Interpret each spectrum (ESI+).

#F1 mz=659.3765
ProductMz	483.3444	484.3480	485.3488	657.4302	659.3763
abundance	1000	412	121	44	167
annotation	C29H48NaO4+	-	-	-	C35H56NaO10+ (precursor)
C35H56NaO10+; most likely C35H56O10 as [M+Na]+. No structure assigned. (p = 0.98). Retention 7.7 min.

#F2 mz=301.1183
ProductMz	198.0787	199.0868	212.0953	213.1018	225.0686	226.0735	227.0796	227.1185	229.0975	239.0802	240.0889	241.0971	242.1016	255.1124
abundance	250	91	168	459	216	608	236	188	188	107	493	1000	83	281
annotation	C12H10N2O+•	C12H11N2O+	C13H12N2O+•	C13H13N2O+ (loss of C3H4O3)	-	C13H10N2O2+•	-	C14H15N2O+ (loss of C2H2O3)	C13H13N2O2+ (loss of C3H4O2)	-	C14H12N2O2+•	C14H13N2O2+ (loss of C2H4O2)	-	C15H15N2O2+ (loss of CH2O2)
C16H17N2O4+; most likely C16H16N2O4 as [M+H]+. No structure assigned. (p = 0.77). Retention 4.4 min.

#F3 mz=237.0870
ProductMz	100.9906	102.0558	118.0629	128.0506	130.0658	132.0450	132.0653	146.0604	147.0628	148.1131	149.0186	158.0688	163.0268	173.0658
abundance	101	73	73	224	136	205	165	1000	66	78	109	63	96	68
annotation	-	C4H8NO2+	-	-	C9H8N+	C8H6NO+	C5H10NO3+	C9H8NO+ (loss of C2H5NO3)	-	-	-	-	-	-
C11H13N2O4+; most likely C11H12N2O4 as [M+H]+. No structure assigned. (p = 0.92). Retention 0.4 min.
Ranked candidates for C11H12N2O4 [M+H]+: 3-(3-hydroxy-2-oxo-2,3-dihydro-1H-indol-3-yl)-alanine, NC(CC1(O)C(=O)Nc2ccccc21)C(=O)O 31% | O=C(O)C1CC2c3ccccc3N(O)C2(O)N1 11% | 2-amino-3-(3,4-dihydroxyindol-3-yl)propanoic acid, NC(CC1(O)C=Nc2cccc(O)c21)C(=O)O 4% | other 54%

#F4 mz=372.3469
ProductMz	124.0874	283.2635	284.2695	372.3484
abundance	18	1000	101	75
annotation	-	C18H35O2+ (loss of C4H11NO)	-	C22H46NO3+ (precursor)
The ion is C22H46NO3+. (p = 0.99). Retention 7.5 min.

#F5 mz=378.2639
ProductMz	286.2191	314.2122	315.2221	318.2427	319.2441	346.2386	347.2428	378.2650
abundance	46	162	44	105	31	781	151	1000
annotation	-	C20H28NO2+ (loss of C2H8O2)	-	C20H32NO2+ (loss of C2H4O2)	-	C21H32NO3+ (loss of CH4O)	-	C22H36NO4+ (precursor)
C22H36NO4+; most likely C22H35NO4 as [M+H]+. No structure assigned. (p = 0.99). Retention 5.5 min.
Ranked candidates for C22H35NO4 [M+H]+: CCN1CC2CCC(OC)C34C2CC(C13)C1(O)CC(OC)C2CC4C1C2O 21% | other 79%

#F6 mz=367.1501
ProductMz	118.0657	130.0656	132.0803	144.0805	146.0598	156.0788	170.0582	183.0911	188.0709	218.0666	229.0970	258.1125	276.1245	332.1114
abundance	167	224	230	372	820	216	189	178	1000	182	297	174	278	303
annotation	C8H8N+	C9H8N+	C9H10N+	C10H10N+	C9H8NO+	-	C8H10O4+•	C12H11N2+	C11H10NO2+	C8H12NO6+	C13H13N2O2+	C15H16NO3+	-	C17H18NO6+ (loss of H2O + NH3)
Formula C17H22N2O7, ion [M+H]+. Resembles 1-beta-D-Glucopyranosyl-L-tryptophan (OCC1OC(n2cc(CC(N)C(=O)O)c3ccccc32)C(O)C(O)C1O) but not peak for peak; possibly an isomer. Retention 0.9 min.

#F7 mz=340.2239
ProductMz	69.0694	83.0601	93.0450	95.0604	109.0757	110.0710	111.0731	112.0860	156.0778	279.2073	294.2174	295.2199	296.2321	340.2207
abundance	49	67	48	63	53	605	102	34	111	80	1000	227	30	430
annotation	-	C4H7N2+	C5H5N2+	C5H7N2+	-	C5H8N3+	-	C5H10N3+	-	-	C16H28N3O2+ (loss of CH2O2)	-	C16H30N3O2+ (loss of CO2)	C17H30N3O4+ (precursor)
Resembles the [M+H]+ spectrum of a known compound (CCCCCCCC(C)NC(Cc1cnc[nH]1)C(=O)O, m/z 282.2176); the precursor differs by +C2H2O2. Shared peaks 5, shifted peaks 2. Ion C17H30N3O4+, neutral C17H29N3O4. The link is tentative. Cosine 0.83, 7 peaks. Retention 4.4 min.

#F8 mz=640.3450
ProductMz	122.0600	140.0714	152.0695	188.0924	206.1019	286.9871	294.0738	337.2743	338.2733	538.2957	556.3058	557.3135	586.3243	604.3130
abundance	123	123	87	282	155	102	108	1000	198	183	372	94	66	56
annotation	C7H8NO+	C7H10NO2+	-	C8H14NO4+	C8H16NO5+	-	C10H17NO7P+	C21H37O3+	-	-	C28H47NO8P+ (loss of CH8O4)	-	-	-
C29H55NO12P+; most likely C29H54NO12P as [M+H]+. No structure assigned. Class: Glycerophospholipids. (p = 0.95). Retention 6.6 min.
Ranked candidates for C29H54NO12P [M+H]+: CCCCCC=CCC=CCCCCCCCC(=O)OCC(O)COP(=O)(O)OCCNCC1(O)OCC(O)C(O)C1O 44% | CCCCCC=CCC=CCCCCCCCC(=O)OC(CO)COP(=O)(O)OCCNCC1(O)OCC(O)C(O)C1O 27% | Hexosyl LPE 18:2, CCCCCC=CCC=CCCCCCCCC(=O)OC(CO)COP(=O)(O)OCCNC1OC(CO)C(O)C(O)C1O 6% | other 23%

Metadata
Organism or sample type: Homo sapiens
Mass spectrometer: maXis
Preparation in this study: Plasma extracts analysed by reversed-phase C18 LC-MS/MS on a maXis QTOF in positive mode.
Material: blood plasma
Method: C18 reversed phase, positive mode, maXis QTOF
Project: ONR - Human-Plasma - QTOF
Accession: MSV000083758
